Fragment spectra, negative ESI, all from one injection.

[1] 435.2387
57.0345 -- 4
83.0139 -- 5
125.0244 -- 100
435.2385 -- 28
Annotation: Main product ions: 125.0244 C6H5O3-, 83.0139 C4H3O2-, 57.0345 C3H5O-. Likely formula C24H36O7 ([M-H]-, ion C24H35O7-). Collision energy 27.5.
Chance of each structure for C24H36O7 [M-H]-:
O=C(O)CCCCCCCCCCCCCCC1(O)CC(=O)c2c(O)cc(O)cc2O1 (in silico): 0.21
other: 0.79

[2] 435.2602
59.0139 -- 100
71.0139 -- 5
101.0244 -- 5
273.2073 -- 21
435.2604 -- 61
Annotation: Tentative composition C21H39O9-. Collision energy 27.5.

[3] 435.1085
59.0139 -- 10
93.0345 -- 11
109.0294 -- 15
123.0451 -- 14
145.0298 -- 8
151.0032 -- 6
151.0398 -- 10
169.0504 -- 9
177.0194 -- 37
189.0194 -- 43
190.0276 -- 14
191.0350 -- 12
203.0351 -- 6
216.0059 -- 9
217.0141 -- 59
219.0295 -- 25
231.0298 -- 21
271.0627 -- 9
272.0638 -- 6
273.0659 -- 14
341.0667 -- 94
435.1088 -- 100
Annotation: Composition C24H19O8-; not identified further. Collision energy 27.5.

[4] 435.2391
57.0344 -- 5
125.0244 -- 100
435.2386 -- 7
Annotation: Composition C24H35O7-; not identified further. Collision energy 27.5.

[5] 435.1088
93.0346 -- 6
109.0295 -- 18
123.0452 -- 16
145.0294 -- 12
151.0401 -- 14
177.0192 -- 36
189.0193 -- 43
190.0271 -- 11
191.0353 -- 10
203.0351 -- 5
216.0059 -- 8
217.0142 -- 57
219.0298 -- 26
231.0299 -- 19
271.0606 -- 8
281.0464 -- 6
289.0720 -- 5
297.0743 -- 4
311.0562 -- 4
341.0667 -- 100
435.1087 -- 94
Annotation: Fragments: 341.0667 C18H13O7-, 231.0299 C12H7O5-, 219.0298 C11H7O5-, 177.0192 C9H5O4-. Composition C24H19O8-; not identified further. Collision energy 27.5.

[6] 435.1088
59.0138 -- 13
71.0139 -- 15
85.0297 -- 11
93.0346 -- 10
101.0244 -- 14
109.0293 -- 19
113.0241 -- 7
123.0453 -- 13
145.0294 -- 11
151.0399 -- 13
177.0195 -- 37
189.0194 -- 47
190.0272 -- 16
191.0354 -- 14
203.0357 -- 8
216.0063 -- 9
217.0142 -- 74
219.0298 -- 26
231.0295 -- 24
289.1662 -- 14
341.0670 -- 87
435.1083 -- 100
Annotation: Composition C24H19O8-; not identified further. Collision energy 27.5.

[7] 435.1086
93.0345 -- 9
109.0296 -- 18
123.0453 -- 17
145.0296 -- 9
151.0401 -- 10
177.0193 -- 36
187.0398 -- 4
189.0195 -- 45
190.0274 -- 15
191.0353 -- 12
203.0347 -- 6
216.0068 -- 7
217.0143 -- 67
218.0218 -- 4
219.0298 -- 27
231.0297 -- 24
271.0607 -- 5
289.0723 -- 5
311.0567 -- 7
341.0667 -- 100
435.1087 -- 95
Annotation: Composition C24H19O8-; not identified further. Likely class: Flavonoids. Collision energy 27.5.

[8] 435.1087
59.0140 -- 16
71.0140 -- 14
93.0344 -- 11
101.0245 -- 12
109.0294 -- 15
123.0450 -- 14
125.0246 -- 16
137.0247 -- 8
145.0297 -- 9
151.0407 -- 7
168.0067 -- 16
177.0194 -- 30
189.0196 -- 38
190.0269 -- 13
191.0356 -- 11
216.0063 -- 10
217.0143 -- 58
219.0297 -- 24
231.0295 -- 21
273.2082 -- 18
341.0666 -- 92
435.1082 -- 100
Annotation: Peaks explained: 341.0666 C18H13O7-, 177.0194 C9H5O4-. Composition C24H19O8-; not identified further. Collision energy 27.5.

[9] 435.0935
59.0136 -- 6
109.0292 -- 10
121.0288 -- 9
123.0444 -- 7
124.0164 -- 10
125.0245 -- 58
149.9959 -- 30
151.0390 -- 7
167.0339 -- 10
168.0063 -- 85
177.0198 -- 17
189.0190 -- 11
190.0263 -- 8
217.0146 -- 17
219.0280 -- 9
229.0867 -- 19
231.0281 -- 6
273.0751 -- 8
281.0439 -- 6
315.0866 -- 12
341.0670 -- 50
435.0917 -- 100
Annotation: Fragments: 341.0670 C18H13O7-, 229.0867 C14H13O3-, 177.0198 C9H5O4-, 125.0245 C6H5O3-, 121.0288 C7H5O2-, 109.0292 C6H5O2-. Likely formula C20H20O11 ([M-H]-, ion C20H19O11-). Collision energy 27.5.

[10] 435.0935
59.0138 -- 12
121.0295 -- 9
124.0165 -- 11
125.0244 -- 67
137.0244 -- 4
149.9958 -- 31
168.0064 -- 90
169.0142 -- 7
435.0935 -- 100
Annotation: Main product ions: 125.0244 C6H5O3-, 59.0138 C2H3O2-. Likely formula C20H20O11 ([M-H]-, ion C20H19O11-). Collision energy 27.5.

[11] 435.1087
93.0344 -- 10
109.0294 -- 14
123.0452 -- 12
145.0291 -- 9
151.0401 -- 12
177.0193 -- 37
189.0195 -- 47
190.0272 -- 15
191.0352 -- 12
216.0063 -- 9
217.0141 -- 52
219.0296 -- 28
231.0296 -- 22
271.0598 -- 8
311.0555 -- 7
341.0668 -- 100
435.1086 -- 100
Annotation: Composition C24H19O8-; not identified further. Likely class: Flavonoids. Collision energy 27.5.

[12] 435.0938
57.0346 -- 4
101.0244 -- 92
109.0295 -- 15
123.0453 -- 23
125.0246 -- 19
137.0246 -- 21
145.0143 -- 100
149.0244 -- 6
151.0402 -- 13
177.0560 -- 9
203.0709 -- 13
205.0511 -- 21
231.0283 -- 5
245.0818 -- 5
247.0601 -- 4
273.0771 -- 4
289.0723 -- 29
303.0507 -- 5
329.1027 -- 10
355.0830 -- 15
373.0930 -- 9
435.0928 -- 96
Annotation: Fragments: 289.0723 C15H13O6-, 145.0143 C5H5O5-, 101.0244 C4H5O3-. Composition C20H19O11-; not identified further. Collision energy 27.5.

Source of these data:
Study organism: Taxus wallichiana var. chinensis
Instrument: Q Exactive
Dataset: Reference metabolome of Taxus wallichiana var. chinensis, several tissues, redundant spectra removed
